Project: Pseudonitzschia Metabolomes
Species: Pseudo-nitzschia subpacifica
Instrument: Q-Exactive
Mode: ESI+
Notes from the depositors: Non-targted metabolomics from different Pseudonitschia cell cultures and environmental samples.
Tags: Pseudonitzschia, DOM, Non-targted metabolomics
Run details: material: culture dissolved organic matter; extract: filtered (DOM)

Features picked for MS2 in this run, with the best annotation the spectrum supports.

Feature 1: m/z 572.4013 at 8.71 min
m/z 83.0858 / 17 [C6H11+], 87.0443 / 24 [C4H7O2+], 89.0599 / 15 [C4H9O2+], 95.0858 / 8 [C7H11+], 97.1013 / 3, 101.0600 / 35 [C5H9O2+], 103.0391 / 7 [C4H7O3+], 109.1012 / 7 [C8H13+], 111.0809 / 3, 111.1170 / 32 [C8H15+], 115.0757 / 4, 117.0548 / 100 [C5H9O3+], 117.0913 / 3, 129.0910 / 4 [C7H13O2+], 129.1279 / 4, 133.0860 / 8 [C6H13O3+], 143.1071 / 9 [C8H15O2+], 161.0812 / 15 [C7H13O4+], 169.1591 / 9 [C11H21O+], 187.1695 / 4 [C11H23O2+], 227.2006 / 4, 447.3450 / 3.
Annotation: Likely formula C27H54O11 ([M+NH4]+, ion C27H58NO11+). Likely class: Carboxylic acids and derivatives.
Ranked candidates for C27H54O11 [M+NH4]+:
CCCCCCCCOCCOCCOCCOCCOCCOCCOCCOCCOCC(=O)OC 0.31
CCCCCCCCOCCOCCOCCOCCOCCOCCOCCOCCOCCC(=O)O 0.17
something else 0.52

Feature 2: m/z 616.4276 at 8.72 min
m/z 83.0858 / 18 [C6H11+], 87.0443 / 10 [C4H7O2+], 89.0598 / 14 [C4H9O2+], 95.0858 / 5 [C7H11+], 97.1013 / 4 [C7H13+], 101.0599 / 6 [C5H9O2+], 109.1011 / 4 [C8H13+], 111.0807 / 6 [C7H11O+], 111.1169 / 17 [C8H15+], 117.0548 / 100 [C5H9O3+], 129.0909 / 10 [C7H13O2+], 133.0862 / 10 [C6H13O3+], 143.1074 / 9 [C8H15O2+], 161.0813 / 11 [C7H13O4+], 169.1592 / 4 [C11H21O+], 447.3478 / 5.
Annotation: Likely formula C29H58O12 ([M+NH4]+, ion C29H62NO12+). Likely class: Carboxylic acids and derivatives.
Ranked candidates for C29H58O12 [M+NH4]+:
CCCCCCCCOCCOCCOCCOCCOCCOCCOCCOCCOCCOCC(=O)OC 0.43
something else 0.57

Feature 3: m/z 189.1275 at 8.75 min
m/z 82.0285 / 2, 88.9528 / 3, 91.0546 / 6 [C7H7+ (loss of C6H10O)], 105.0701 / 14 [C8H9+ (loss of C5H8O)], 107.0494 / 19 [C7H7O+ (loss of C6H10)], 107.0853 / 4 [C8H11+ (loss of C5H6O)], 117.0695 / 4 [C9H9+ (loss of C4H8O)], 118.9165 / 3, 119.0860 / 22 [C9H11+ (loss of C4H6O)], 128.0616 / 5 [C10H8+•], 129.0696 / 11 [C10H9+ (loss of C3H8O)], 131.0851 / 4 [C10H11+ (loss of C3H6O)], 133.1013 / 19 [C10H13+ (loss of C3H4O)], 143.0858 / 24 [C11H11+ (loss of C2H6O)], 144.0802 / 2, 145.1014 / 14 [C11H13+ (loss of C2H4O)], 147.0806 / 5 [C10H11O+ (loss of C3H6)], 147.1171 / 17 [C11H15+ (loss of C2H2O)], 156.0938 / 16 [C12H12+•], 161.0961 / 13 [C11H13O+ (loss of C2H4)], 166.0295 / 5, 171.0806 / 11, 171.1172 / 44 [C13H15+ (loss of H2O)], 189.1275 / 100 [precursor].
Annotation: The ion is C13H17O+.

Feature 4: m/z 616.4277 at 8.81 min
m/z 81.0701 / 5 [C6H9+], 83.0857 / 26 [C6H11+], 87.0442 / 4 [C4H7O2+], 89.0599 / 18 [C4H9O2+], 95.0857 / 5 [C7H11+], 97.1013 / 10 [C7H13+], 109.1013 / 6 [C8H13+], 111.1168 / 4 [C8H15+], 117.0548 / 100 [C5H9O3+], 117.0909 / 4, 133.0861 / 14 [C6H13O3+], 140.0683 / 4, 161.0813 / 12 [C7H13O4+], 177.1121 / 4 [C8H17O4+].
Annotation: Likely formula C29H58O12 ([M+NH4]+, ion C29H62NO12+). Likely class: Carboxylic acids and derivatives.
Ranked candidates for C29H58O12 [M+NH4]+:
CCCCCCCCOCCOCCOCCOCCOCCOCCOCCOCCOCCOCC(=O)OC 0.43
something else 0.57

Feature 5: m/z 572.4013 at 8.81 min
m/z 83.0858 / 51 [C6H11+], 87.0444 / 33 [C4H7O2+], 89.0598 / 29 [C4H9O2+], 95.0856 / 5 [C7H11+], 97.1018 / 12 [C7H13+], 101.0600 / 27 [C5H9O2+], 117.0548 / 100 [C5H9O3+], 117.0910 / 5 [C6H13O2+], 133.0858 / 18 [C6H13O3+], 140.0679 / 9, 161.0810 / 5 [C7H13O4+], 177.1122 / 4 [C8H17O4+], 281.9240 / 4, 309.2540 / 5, 483.3172 / 4 [C23H47O10+ (loss of C4H11NO)], 528.1143 / 4.
Annotation: Likely formula C27H54O11 ([M+NH4]+, ion C27H58NO11+). Likely class: Carboxylic acids and derivatives.
Ranked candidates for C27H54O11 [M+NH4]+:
CCCCCCCCOCCOCCOCCOCCOCCOCCOCCOCCOCC(=O)OC 0.31
CCCCCCCCOCCOCCOCCOCCOCCOCCOCCOCCOCCC(=O)O 0.17
something else 0.52

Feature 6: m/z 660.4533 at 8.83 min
m/z 81.0702 / 6 [C6H9+], 83.0857 / 44 [C6H11+], 87.0442 / 5 [C4H7O2+], 89.0600 / 43 [C4H9O2+], 95.0857 / 11 [C7H11+], 97.1012 / 12 [C7H13+], 101.0600 / 4, 103.0392 / 12 [C4H7O3+], 103.0752 / 3, 109.1015 / 5 [C8H13+], 111.1171 / 19 [C8H15+], 117.0546 / 100 [C5H9O3+], 117.0916 / 7 [C6H13O2+], 133.0861 / 30 [C6H13O3+], 140.0679 / 5, 161.0810 / 5 [C7H13O4+], 169.1589 / 5 [C11H21O+], 177.1125 / 10 [C8H17O4+], 234.2209 / 3.
Annotation: Likely formula C31H62O13 ([M+NH4]+, ion C31H66NO13+). Likely class: Carboxylic acids and derivatives.

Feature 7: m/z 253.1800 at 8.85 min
m/z 93.0701 / 51 [C7H9+ (loss of C8H16O3)], 95.0856 / 33 [C7H11+ (loss of C8H14O3)], 105.0700 / 35 [C8H9+ (loss of C7H16O3)], 107.0856 / 92 [C8H11+ (loss of C7H14O3)], 109.1014 / 32 [C8H13+ (loss of C7H12O3)], 119.0857 / 72 [C9H11+ (loss of C6H14O3)], 121.1013 / 60 [C9H13+ (loss of C6H12O3)], 125.0962 / 45 [C8H13O+ (loss of C7H12O2)], 133.1012 / 57 [C10H13+ (loss of C5H12O3)], 135.1169 / 36 [C10H15+ (loss of C5H10O3)], 137.0963 / 36 [C9H13O+ (loss of C6H12O2)], 139.0755 / 100 [C8H11O2+ (loss of C7H14O)], 147.1169 / 42 [C11H15+ (loss of C4H10O3)], 149.1327 / 51 [C11H17+ (loss of C4H8O3)], 159.1169 / 37 [C12H15+ (loss of C3H10O3)], 161.1327 / 35 [C12H17+ (loss of C3H8O3)], 163.1117 / 34 [C11H15O+ (loss of C4H10O2)], 175.1482 / 56 [C13H19+ (loss of C2H6O3)], 177.1275 / 45 [C12H17O+ (loss of C3H8O2)], 179.1431 / 54 [C12H19O+ (loss of C3H6O2)], 189.1638 / 88 [C14H21+ (loss of CH2O2 + H2O)], 193.1587 / 36 [C13H21O+ (loss of C2H4O2)], 195.1380 / 29 [C12H19O2+ (loss of C3H6O)], 207.1744 / 50 [C14H23O+ (loss of CH2O2)], 217.1591 / 58 [C15H21O+ (loss of 2 H2O)], 221.1539 / 51 [C14H21O2+ (loss of CH4O)], 235.1696 / 81 [C15H23O2+ (loss of H2O)], 253.1800 / 56 [precursor].
Annotation: Likely formula C15H24O3 ([M+H]+, ion C15H25O3+).

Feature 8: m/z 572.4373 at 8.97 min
m/z 83.0857 / 56 [C6H11+], 87.0443 / 6 [C4H7O2+], 89.0598 / 75 [C4H9O2+], 95.0856 / 5 [C7H11+], 97.1013 / 22 [C7H13+], 111.1171 / 30 [C8H15+], 117.0547 / 100 [C5H9O3+], 133.0862 / 62 [C6H13O3+], 140.0683 / 11, 159.9348 / 5, 169.1588 / 8 [C11H21O+], 177.1122 / 28 [C8H17O4+], 283.1741 / 9, 315.0930 / 7, 447.3434 / 8, 543.4522 / 6.
Annotation: Likely formula C28H58O10 ([M+NH4]+, ion C28H62NO10+). Likely class: Organooxygen compounds.
